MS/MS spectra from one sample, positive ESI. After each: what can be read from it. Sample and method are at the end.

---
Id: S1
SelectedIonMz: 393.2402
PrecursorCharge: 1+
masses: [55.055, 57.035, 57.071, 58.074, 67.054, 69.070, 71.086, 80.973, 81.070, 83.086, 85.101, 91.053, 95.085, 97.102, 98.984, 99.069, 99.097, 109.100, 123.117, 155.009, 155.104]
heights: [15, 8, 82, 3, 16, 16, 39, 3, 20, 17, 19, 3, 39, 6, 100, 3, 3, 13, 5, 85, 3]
assignment: ["C4H7+", null, "C4H9+", null, "C5H7+", "C5H9+", "C5H11+", null, "C6H9+", "C6H11+", "C6H13+", null, "C7H11+", null, "H4O4P+", null, null, "C8H13+", "C9H15+", "C3H8O5P+", null]
Call: The ion is C19H38O6P+. Likely class: Glycerophospholipids. Confidence 1.00. tR 2804 s.
Candidates for C19H37O6P [M+H]+, with the chance of each: CPA(16:0/0:0), CCCCCCCCCCCCCCCC(=O)OCC1COP(=O)(O)O1 0.30 | something else 0.70

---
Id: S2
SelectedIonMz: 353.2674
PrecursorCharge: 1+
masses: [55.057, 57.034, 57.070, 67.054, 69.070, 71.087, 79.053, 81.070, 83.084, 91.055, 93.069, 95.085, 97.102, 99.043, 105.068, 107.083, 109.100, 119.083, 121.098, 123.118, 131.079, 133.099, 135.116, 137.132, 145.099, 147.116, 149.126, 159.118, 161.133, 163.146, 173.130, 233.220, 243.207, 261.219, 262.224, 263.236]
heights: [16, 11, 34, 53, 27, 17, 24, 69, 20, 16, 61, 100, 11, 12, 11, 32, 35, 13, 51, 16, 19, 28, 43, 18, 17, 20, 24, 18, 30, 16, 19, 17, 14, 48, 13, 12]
assignment: [null, "C3H5O+", "C4H9+", "C5H7+", "C5H9+", null, "C6H7+", "C6H9+", "C6H11+", "C7H7+", "C7H9+", "C7H11+", "C7H13+", "C5H7O2+", "C8H9+", "C8H11+", "C8H13+", null, null, null, null, null, "C10H15+", "C10H17+", null, "C11H15+", null, null, "C12H17+", "C12H19+", "C13H17+", null, null, "C18H29O+ (loss of C3H8O3)", null, "C18H31O+ (loss of C3H6O3)"]
Call: Lipid MG 18:3 (C21H36O4, [M+H]+); chains and positions are not fixed. Confidence 0.92. tR 2804 s.

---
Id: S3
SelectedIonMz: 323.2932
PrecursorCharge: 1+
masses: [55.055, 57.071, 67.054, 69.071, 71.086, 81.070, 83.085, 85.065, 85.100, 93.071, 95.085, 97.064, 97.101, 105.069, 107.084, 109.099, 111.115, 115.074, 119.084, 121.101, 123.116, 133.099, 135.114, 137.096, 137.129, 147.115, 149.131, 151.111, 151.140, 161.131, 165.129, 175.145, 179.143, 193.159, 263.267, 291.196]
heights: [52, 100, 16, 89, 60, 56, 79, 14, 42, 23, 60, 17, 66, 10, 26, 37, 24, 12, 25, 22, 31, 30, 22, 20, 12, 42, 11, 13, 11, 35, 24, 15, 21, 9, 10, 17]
assignment: ["C4H7+", "C4H9+", "C5H7+", "C5H9+", "C5H11+", "C6H9+", "C6H11+", "C5H9O+", "C6H13+", "C7H9+", "C7H11+", "C6H9O+", "C7H13+", "C8H9+", "C8H11+", null, "C8H15+", null, "C9H11+", null, "C9H15+", null, null, null, null, "C11H15+", "C11H17+", null, null, "C12H17+", null, null, null, null, null, null]
Call: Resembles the [M+H]+ spectrum of FA 22:1 (m/z 339.3258); the precursor differs by -CH4. 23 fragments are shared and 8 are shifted. Ion C21H39O2+, neutral C21H38O2. Treat the relationship as a lead only. tR 2808 s.

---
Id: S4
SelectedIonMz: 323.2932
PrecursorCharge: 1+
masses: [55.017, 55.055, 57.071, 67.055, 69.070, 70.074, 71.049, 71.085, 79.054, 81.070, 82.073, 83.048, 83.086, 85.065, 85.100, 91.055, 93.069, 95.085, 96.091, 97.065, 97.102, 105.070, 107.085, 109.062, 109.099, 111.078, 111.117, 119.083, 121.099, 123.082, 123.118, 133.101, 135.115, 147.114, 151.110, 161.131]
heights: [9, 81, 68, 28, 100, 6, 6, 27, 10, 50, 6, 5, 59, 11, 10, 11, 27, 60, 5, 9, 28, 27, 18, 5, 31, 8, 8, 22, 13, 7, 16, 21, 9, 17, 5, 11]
assignment: ["C3H3O+", "C4H7+", "C4H9+", "C5H7+", "C5H9+", null, "C4H7O+", "C5H11+", "C6H7+", "C6H9+", null, "C5H7O+", "C6H11+", "C5H9O+", "C6H13+", "C7H7+", "C7H9+", "C7H11+", null, "C6H9O+", "C7H13+", "C8H9+", "C8H11+", null, "C8H13+", null, "C8H15+", "C9H11+", null, null, null, null, "C10H15+", null, "C10H15O+", "C12H17+"]
Call: The ion is C21H39O2+. Likely class: Fatty Acyls. Confidence 1.00. tR 2809 s.

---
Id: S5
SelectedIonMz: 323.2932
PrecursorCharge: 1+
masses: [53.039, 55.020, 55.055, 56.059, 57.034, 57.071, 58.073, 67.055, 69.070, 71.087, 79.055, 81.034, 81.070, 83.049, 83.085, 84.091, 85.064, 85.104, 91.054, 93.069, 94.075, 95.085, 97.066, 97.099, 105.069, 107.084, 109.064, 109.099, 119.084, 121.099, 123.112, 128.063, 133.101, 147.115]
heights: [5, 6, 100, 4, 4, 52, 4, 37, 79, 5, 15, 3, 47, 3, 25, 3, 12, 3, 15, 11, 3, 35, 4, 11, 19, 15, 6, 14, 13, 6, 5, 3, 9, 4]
assignment: ["C4H5+", null, "C4H7+", null, "C3H5O+", "C4H9+", null, "C5H7+", "C5H9+", null, "C6H7+", null, "C6H9+", null, "C6H11+", null, "C5H9O+", null, "C7H7+", "C7H9+", null, "C7H11+", null, null, "C8H9+", "C8H11+", "C7H9O+", null, "C9H11+", null, null, null, null, "C11H15+"]
Call: The ion is C21H39O2+. This ion alone may not settle the call. Confidence 0.92. tR 2809 s.

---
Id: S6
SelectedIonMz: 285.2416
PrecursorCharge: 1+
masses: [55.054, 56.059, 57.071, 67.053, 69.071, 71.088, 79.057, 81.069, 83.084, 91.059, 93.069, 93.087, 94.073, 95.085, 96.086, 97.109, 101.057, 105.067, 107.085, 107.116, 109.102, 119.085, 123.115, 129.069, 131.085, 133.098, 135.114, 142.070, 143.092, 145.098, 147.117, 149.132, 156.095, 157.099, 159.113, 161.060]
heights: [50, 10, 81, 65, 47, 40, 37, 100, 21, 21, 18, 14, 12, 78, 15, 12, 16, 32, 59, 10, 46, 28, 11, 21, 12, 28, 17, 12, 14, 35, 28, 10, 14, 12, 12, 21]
assignment: ["C4H7+", null, null, "C5H7+", "C5H9+", null, null, "C6H9+", "C6H11+", null, "C7H9+", null, null, "C7H11+", null, null, null, null, "C8H11+", null, "C8H13+", "C9H11+", "C9H15+", null, null, null, null, null, null, null, "C11H15+", "C11H17+", null, null, null, null]
Call: The ion is C17H33O3+. Confidence 1.00. tR 2810 s.

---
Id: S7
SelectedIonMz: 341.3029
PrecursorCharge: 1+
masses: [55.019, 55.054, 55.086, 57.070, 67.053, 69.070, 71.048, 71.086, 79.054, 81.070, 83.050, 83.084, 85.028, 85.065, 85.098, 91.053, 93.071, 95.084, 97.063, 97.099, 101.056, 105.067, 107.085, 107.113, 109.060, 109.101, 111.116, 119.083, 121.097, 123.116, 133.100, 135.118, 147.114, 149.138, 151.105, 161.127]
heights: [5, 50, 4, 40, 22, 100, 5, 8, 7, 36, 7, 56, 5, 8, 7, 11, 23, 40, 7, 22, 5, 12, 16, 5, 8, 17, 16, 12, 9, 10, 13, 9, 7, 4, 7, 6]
assignment: [null, "C4H7+", null, "C4H9+", "C5H7+", "C5H9+", "C4H7O+", "C5H11+", "C6H7+", "C6H9+", "C5H7O+", "C6H11+", "C4H5O2+", "C5H9O+", null, null, "C7H9+", "C7H11+", "C6H9O+", null, null, null, "C8H11+", null, null, "C8H13+", "C8H15+", null, null, "C9H15+", null, null, null, null, null, null]
Call: Level 3: related to FA 22:1, with +O -CH2 (+1.9793 Da). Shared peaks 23, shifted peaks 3. So [M+H]+ of C21H40O3. The formula is firmer than the structure. tR 2812 s.

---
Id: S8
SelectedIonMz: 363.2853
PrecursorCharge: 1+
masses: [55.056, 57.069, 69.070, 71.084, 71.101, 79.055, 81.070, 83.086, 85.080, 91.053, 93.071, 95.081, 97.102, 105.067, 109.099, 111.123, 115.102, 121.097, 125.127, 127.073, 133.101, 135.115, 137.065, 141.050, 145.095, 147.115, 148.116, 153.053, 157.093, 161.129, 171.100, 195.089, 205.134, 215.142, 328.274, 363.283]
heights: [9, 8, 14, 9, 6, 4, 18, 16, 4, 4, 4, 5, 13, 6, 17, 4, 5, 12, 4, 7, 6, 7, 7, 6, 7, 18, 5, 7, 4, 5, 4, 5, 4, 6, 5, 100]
assignment: [null, "C4H9+", "C5H9+", "C5H11+", null, "C6H7+", "C6H9+", "C6H11+", null, "C7H7+", "C7H9+", null, "C7H13+", null, null, null, null, null, null, "C5H12NaO2+", null, "C10H15+", null, "C5H10NaO3+", null, "C11H15+", null, null, null, null, "C9H15O3+", null, null, null, null, "C21H40NaO3+ precursor"]
Call: The ion is C21H40NaO3+. This ion alone may not settle the call. Confidence 0.97. tR 2812 s.

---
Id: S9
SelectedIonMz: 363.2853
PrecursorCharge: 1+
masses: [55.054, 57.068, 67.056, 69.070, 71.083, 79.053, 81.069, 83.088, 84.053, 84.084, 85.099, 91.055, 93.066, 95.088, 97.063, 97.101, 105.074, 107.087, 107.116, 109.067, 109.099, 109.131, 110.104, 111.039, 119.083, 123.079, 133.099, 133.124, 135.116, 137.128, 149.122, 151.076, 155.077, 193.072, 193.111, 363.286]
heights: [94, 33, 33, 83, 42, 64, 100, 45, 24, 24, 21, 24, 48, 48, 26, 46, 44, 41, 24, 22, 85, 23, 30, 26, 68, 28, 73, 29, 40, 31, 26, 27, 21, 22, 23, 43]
assignment: ["C4H7+", null, null, "C5H9+", null, "C6H7+", "C6H9+", null, null, null, null, "C7H7+", null, null, null, "C7H13+", null, null, null, null, null, null, null, null, null, null, null, null, "C10H15+", null, null, null, null, null, null, "C21H40NaO3+ precursor"]
Call: The ion is C21H40NaO3+. This ion alone may not settle the call. Confidence 0.97. tR 2813 s.

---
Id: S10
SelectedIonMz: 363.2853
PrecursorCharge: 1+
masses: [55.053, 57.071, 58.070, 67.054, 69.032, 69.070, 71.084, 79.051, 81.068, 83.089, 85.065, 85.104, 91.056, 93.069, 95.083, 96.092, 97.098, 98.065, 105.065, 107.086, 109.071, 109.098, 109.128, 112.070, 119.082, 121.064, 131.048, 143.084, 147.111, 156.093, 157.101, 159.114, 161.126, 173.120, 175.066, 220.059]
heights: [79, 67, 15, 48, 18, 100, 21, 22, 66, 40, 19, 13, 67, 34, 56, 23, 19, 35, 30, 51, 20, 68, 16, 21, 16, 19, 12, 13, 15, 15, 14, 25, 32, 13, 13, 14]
assignment: ["C4H7+", "C4H9+", null, "C5H7+", null, "C5H9+", "C5H11+", null, null, null, "C5H9O+", null, null, "C7H9+", null, null, null, null, null, "C8H11+", null, null, null, null, null, "C8H9O+", null, null, null, null, null, null, null, null, null, null]
Call: The ion is C21H40NaO3+. This ion alone may not settle the call. Confidence 0.91. tR 2813 s.

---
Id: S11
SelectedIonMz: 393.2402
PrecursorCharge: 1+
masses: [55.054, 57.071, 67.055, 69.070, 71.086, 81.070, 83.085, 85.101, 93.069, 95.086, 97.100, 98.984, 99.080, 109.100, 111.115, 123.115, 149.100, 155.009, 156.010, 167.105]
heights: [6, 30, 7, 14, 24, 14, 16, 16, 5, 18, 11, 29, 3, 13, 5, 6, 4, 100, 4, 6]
assignment: ["C4H7+", "C4H9+", "C5H7+", "C5H9+", "C5H11+", "C6H9+", "C6H11+", "C6H13+", "C7H9+", "C7H11+", "C7H13+", "H4O4P+", null, "C8H13+", "C8H15+", "C9H15+", null, "C3H8O5P+", null, "C10H15O2+"]
Call: The ion is C19H38O6P+. Likely class: Glycerophospholipids. Confidence 1.00. tR 2814 s.
Candidates for C19H37O6P [M+H]+, with the chance of each: CPA(16:0/0:0), CCCCCCCCCCCCCCCC(=O)OCC1COP(=O)(O)O1 0.30 | something else 0.70

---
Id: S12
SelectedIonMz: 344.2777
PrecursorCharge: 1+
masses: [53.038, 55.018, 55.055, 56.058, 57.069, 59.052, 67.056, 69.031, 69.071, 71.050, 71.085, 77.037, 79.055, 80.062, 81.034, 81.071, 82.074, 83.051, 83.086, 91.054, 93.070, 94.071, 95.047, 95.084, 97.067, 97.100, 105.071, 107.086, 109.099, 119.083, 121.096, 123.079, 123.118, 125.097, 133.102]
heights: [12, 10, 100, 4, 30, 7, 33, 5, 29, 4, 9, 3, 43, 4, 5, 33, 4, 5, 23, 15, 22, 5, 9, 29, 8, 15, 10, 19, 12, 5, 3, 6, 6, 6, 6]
assignment: ["C4H5+", "C3H3O+", "C4H7+", null, "C4H9+", null, null, null, null, null, "C5H11+", null, "C6H7+", null, "C5H5O+", null, null, null, "C6H11+", "C7H7+", "C7H9+", null, "C6H7O+", "C7H11+", null, "C7H13+", null, "C8H11+", "C8H13+", null, null, "C8H11O+", null, "C8H13O+", null]
Call: The ion is C19H38NO4+. Confidence 1.00. tR 2817 s.

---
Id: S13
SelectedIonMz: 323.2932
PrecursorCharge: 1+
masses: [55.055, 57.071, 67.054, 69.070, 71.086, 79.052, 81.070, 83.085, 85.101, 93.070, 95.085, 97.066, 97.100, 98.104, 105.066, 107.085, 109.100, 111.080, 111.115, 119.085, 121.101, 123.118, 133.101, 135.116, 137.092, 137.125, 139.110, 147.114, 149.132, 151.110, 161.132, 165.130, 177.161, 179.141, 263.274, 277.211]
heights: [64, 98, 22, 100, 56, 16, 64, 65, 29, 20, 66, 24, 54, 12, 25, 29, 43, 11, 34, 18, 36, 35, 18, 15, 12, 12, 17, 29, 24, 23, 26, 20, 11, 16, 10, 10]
assignment: ["C4H7+", "C4H9+", "C5H7+", "C5H9+", "C5H11+", null, "C6H9+", "C6H11+", "C6H13+", "C7H9+", "C7H11+", "C6H9O+", "C7H13+", null, null, "C8H11+", "C8H13+", "C7H11O+", "C8H15+", "C9H11+", null, null, null, "C10H15+", null, null, "C9H15O+", null, "C11H17+", "C10H15O+", "C12H17+", null, null, "C12H19O+", "C19H35+ (loss of C2H4O2)", null]
Call: The ion is C21H39O2+. Likely class: Fatty Acyls. Confidence 1.00. tR 2817 s.

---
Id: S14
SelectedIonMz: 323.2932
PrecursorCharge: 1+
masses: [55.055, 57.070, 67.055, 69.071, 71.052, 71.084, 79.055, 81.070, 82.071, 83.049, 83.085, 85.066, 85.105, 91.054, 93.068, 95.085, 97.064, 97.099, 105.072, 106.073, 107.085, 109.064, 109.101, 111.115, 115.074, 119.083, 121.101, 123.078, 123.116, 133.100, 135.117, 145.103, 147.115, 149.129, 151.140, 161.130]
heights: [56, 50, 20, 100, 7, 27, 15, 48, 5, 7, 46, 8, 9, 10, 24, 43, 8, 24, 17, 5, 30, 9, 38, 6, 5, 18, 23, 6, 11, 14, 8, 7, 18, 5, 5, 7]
assignment: ["C4H7+", "C4H9+", "C5H7+", "C5H9+", null, "C5H11+", "C6H7+", "C6H9+", null, "C5H7O+", "C6H11+", null, null, "C7H7+", "C7H9+", "C7H11+", "C6H9O+", null, null, null, "C8H11+", "C7H9O+", "C8H13+", "C8H15+", "C6H11O2+", null, null, null, "C9H15+", null, "C10H15+", null, "C11H15+", null, null, "C12H17+"]
Call: The ion is C21H39O2+. Likely class: Fatty Acyls. Confidence 1.00. tR 2817 s.

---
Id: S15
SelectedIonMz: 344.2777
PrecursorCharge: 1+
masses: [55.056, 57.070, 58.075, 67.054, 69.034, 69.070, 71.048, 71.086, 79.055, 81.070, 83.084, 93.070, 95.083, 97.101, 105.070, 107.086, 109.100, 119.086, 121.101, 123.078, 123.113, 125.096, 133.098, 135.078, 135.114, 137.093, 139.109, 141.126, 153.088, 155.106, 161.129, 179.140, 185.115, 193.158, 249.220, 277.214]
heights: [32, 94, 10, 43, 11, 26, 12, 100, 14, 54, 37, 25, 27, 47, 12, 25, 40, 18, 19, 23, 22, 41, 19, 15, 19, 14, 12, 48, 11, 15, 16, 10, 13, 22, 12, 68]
assignment: [null, "C4H9+", null, "C5H7+", "C4H5O+", "C5H9+", "C4H7O+", "C5H11+", "C6H7+", "C6H9+", "C6H11+", "C7H9+", null, "C7H13+", "C8H9+", "C8H11+", "C8H13+", "C9H11+", null, null, null, "C8H13O+", null, "C9H11O+", null, null, null, "C9H17O+", null, "C9H15O2+", null, null, "C10H17O3+", null, "C17H29O+ (loss of C2H9NO3)", "C18H29O2+ (loss of CH9NO2)"]
Call: Likely formula C19H34O4 ([M+NH4]+, ion C19H38NO4+). Confidence 0.93. tR 2822 s.

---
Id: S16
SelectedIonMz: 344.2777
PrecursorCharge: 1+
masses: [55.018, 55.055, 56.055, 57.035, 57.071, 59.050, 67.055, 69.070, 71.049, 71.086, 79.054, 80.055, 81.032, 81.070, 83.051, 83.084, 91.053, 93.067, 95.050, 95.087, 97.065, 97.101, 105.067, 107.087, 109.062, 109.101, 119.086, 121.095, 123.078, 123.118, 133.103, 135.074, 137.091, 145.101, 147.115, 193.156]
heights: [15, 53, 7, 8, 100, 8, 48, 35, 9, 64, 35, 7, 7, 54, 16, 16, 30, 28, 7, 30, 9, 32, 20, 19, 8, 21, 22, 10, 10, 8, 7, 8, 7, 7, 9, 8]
assignment: ["C3H3O+", "C4H7+", null, null, "C4H9+", "C3H7O+", "C5H7+", "C5H9+", "C4H7O+", "C5H11+", "C6H7+", null, "C5H5O+", "C6H9+", null, "C6H11+", "C7H7+", null, "C6H7O+", "C7H11+", "C6H9O+", "C7H13+", null, null, null, "C8H13+", "C9H11+", null, null, null, null, null, null, null, "C11H15+", null]
Call: The ion is C19H38NO4+. Confidence 0.99. tR 2822 s.

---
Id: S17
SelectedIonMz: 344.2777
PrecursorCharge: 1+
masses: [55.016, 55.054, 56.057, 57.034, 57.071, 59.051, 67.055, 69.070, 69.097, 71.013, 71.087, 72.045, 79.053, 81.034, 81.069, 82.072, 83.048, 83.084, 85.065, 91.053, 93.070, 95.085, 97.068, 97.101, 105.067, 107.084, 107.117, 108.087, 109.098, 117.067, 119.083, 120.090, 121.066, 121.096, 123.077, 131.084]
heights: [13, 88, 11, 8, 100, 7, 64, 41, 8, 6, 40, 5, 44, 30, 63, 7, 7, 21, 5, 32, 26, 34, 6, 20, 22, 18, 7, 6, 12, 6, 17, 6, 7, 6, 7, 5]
assignment: ["C3H3O+", "C4H7+", null, "C3H5O+", "C4H9+", null, "C5H7+", "C5H9+", null, "C3H3O2+", "C5H11+", null, "C6H7+", "C5H5O+", "C6H9+", null, "C5H7O+", "C6H11+", "C5H9O+", "C7H7+", "C7H9+", "C7H11+", null, "C7H13+", null, "C8H11+", null, null, null, null, null, null, null, null, null, null]
Call: The ion is C19H38NO4+. Confidence 0.99. tR 2822 s.

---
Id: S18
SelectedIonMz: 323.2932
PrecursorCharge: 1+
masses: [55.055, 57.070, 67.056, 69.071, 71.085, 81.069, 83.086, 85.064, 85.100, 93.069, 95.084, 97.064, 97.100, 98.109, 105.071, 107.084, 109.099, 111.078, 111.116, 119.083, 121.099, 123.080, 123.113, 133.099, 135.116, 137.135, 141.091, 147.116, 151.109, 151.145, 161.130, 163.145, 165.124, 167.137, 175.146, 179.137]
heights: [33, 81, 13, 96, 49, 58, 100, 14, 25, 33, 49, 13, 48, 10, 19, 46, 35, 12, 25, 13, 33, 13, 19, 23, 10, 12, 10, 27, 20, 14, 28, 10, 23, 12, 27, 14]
assignment: ["C4H7+", "C4H9+", null, null, "C5H11+", "C6H9+", "C6H11+", "C5H9O+", "C6H13+", "C7H9+", "C7H11+", "C6H9O+", "C7H13+", null, null, "C8H11+", "C8H13+", "C7H11O+", "C8H15+", null, null, "C8H11O+", null, null, "C10H15+", null, "C8H13O2+", "C11H15+", null, null, null, null, null, null, "C13H19+", null]
Call: The ion is C21H39O2+. Likely class: Fatty Acyls. Confidence 1.00. tR 2823 s.

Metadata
Species: Sarcandra hainanensis
Acquired on: 6520B Q-TOF LC/MS
This injection: material: plant extract
Study: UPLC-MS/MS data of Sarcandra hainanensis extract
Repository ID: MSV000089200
